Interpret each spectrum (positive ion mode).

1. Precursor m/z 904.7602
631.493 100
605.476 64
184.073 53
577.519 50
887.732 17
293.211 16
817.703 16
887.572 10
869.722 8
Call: Level 3: C55H98O8 | [M+NH4]+ | TG 52:4;O2 or isomer. Sum composition; the individual chains are not resolved. Eluted at 9.0 min.
Annotated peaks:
- 887.732 C55H99O8+
- 631.493 C39H67O6+
- 605.476 C37H65O6+
- 577.519 C37H69O4+
- 293.211 C18H29O3+
- 184.073 C9H12O4+•

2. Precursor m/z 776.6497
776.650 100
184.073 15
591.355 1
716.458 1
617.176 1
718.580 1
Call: ether phosphatidylcholine; PC O-36:0; C44H90NO7P; [M+H]+. Eluted at 8.6 min.
Annotated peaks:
- 776.650 precursor
- 184.073 C5H15NO4P+

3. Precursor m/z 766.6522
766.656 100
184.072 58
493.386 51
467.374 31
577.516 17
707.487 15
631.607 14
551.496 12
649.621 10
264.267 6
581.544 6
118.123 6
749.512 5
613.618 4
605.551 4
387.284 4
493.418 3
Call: Not annotated. Eluted at 8.5 min.

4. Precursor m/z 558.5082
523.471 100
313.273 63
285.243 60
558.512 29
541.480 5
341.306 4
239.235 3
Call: DG 14:0_16:0, C33H64O5, [M+NH4]+; diacylglycerol by its class-specific fragments. Eluted at 7.3 min.
Annotated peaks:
- 558.512 precursor
- 523.471 C33H63O4+
- 341.306 C21H41O3+
- 313.273 C19H37O3+
- 285.243 C17H33O3+

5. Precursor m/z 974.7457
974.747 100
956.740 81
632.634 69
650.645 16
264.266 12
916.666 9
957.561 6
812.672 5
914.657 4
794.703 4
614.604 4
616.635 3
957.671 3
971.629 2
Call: Ion C54H104NO13+, likely [M+H]+ of C54H103NO13; structure open. Likely class: Sphingolipids. Eluted at 8.2 min.
Annotated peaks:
- 974.747 precursor
- 956.740 C54H102NO12+
- 794.703 C52H92NO4+
- 650.645 C42H84NO3+
- 632.634 C42H82NO2+

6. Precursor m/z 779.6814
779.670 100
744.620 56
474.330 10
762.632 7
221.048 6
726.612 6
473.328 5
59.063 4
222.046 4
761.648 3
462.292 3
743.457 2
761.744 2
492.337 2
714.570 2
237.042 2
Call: Not annotated. Eluted at 9.5 min.

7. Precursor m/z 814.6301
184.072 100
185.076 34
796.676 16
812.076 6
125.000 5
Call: Lipid: PC 38:2 (C46H88NO8P, [M+H]+). Only the total of carbons and double bonds is known. Eluted at 7.9 min.
Annotated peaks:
- 184.072 C9H12O4+•
- 125.000 C2H6O4P+

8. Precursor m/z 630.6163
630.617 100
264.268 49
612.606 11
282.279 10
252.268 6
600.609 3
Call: Composition C42H80NO2+; not identified further. Eluted at 8.4 min.
Annotated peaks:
- 630.617 precursor
- 612.606 C42H78NO+
- 600.609 C41H78NO+
- 282.279 C18H36NO+
- 264.268 C18H34N+
- 252.268 C17H34N+

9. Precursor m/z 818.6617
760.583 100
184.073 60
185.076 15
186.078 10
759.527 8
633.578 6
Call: Fragments are those of a phosphatidylcholine. Mass fits PC 38:0, C46H92NO8P, as [M+H]+. Eluted at 8.1 min.
Annotated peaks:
- 760.583 C42H83NO8P+
- 184.073 C5H15NO4P+

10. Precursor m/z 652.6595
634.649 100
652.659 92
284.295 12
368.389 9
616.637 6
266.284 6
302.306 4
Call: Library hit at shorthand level: Cer 42:0;O2 | C42H85NO3 | [M+H]+. Class: ceramide. Eluted at 9.0 min.
Annotated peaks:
- 652.659 precursor
- 634.649 C42H84NO2+
- 616.637 C42H82NO+
- 368.389 C24H50NO+
- 302.306 C18H40NO2+
- 284.295 C18H38NO+
- 266.284 C18H36N+

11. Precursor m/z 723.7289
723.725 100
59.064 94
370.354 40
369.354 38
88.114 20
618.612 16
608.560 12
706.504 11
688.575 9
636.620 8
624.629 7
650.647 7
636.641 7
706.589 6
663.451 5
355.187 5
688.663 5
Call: No confident match or formula. Eluted at 8.7 min.

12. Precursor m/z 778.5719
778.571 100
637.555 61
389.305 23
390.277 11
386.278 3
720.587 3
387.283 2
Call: Ion C45H81NO7P+, likely [M+H]+ of C45H80NO7P; structure open. Likely class: Glycerophospholipids. Eluted at 7.3 min.
Annotated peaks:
- 778.571 precursor
- 637.555 C43H73O3+
- 390.277 C20H41NO4P+
- 389.305 C25H41O3+

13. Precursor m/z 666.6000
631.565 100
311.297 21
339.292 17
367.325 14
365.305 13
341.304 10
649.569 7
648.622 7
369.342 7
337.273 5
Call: Ion C41H80NO5+, likely [M+NH4]+ of C41H76O5; structure open. Likely class: Glycerolipids. Eluted at 8.5 min.
Annotated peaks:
- 631.565 C41H75O4+
- 365.305 C23H41O3+
- 341.304 C21H41O3+
- 339.292 C24H37N+•
- 337.273 C21H37O3+

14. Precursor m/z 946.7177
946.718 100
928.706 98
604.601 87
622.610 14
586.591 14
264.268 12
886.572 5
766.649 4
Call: Ion C52H100NO13+, likely [M+H]+ of C52H99NO13; structure open. Eluted at 7.6 min.
Annotated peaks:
- 946.718 precursor
- 928.706 C52H98NO12+
- 604.601 C40H78NO2+
- 586.591 C40H76NO+
- 264.268 C18H34N+

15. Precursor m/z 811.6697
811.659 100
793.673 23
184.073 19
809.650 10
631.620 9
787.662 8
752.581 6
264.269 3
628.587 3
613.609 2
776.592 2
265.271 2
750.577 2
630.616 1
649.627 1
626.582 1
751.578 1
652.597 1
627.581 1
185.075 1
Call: Level 3: SM 42:3;O2 | C47H91N2O6P | [M+H]+. Only the total of carbons and double bonds is known. Eluted at 7.9 min.
Annotated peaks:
- 631.620 C46H79+
- 630.616 C42H80NO2+
- 264.269 C18H34N+
- 184.073 C5H15NO4P+

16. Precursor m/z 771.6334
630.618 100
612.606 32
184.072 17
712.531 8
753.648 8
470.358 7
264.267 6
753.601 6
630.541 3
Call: Composition C44H88N2O6P+; not identified further. Likely class: Organic phosphoric acids and derivatives. Eluted at 7.9 min.
Annotated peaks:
- 630.618 C42H80NO2+

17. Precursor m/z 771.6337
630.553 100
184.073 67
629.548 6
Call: Fragments are those of a sphingomyelin. Mass fits SM 39:2;O2, C44H87N2O6P, as [M+H]+. Only the total of carbons and double bonds is known. Eluted at 7.3 min.
Annotated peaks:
- 184.073 C5H15NO4P+

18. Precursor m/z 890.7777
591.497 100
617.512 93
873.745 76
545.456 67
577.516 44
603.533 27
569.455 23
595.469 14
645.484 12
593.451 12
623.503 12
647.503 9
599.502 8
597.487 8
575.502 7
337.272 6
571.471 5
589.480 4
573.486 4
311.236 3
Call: Ion C55H104NO7+, likely [M+NH4]+ of C55H100O7; structure open. Likely class: Glycerolipids. Eluted at 9.6 min.
Annotated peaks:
- 617.512 C39H69O5+
- 603.533 C39H71O4+
- 591.497 C37H67O5+
- 575.502 C37H67O4+
- 545.456 C35H61O4+

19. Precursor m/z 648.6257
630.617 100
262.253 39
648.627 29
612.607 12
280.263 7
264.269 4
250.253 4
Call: Ion C42H82NO3+, likely [M+H]+ of C42H81NO3; structure open. Eluted at 8.6 min.
Annotated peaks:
- 648.627 precursor
- 630.617 C42H80NO2+
- 612.607 C42H78NO+
- 280.263 C18H34NO+
- 262.253 C18H32N+

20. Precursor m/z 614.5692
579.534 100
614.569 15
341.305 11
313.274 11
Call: Best ion formula, uncertain: C37H76NO5+. Eluted at 8.4 min.
Annotated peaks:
- 614.569 precursor
- 579.534 C37H71O4+
- 341.305 C21H41O3+
- 313.274 C19H37O3+

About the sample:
Organism: Homo sapiens
Clinical group: Sudden Infant Death Syndrome
Material: postmortem serum
Method: positive mode
Data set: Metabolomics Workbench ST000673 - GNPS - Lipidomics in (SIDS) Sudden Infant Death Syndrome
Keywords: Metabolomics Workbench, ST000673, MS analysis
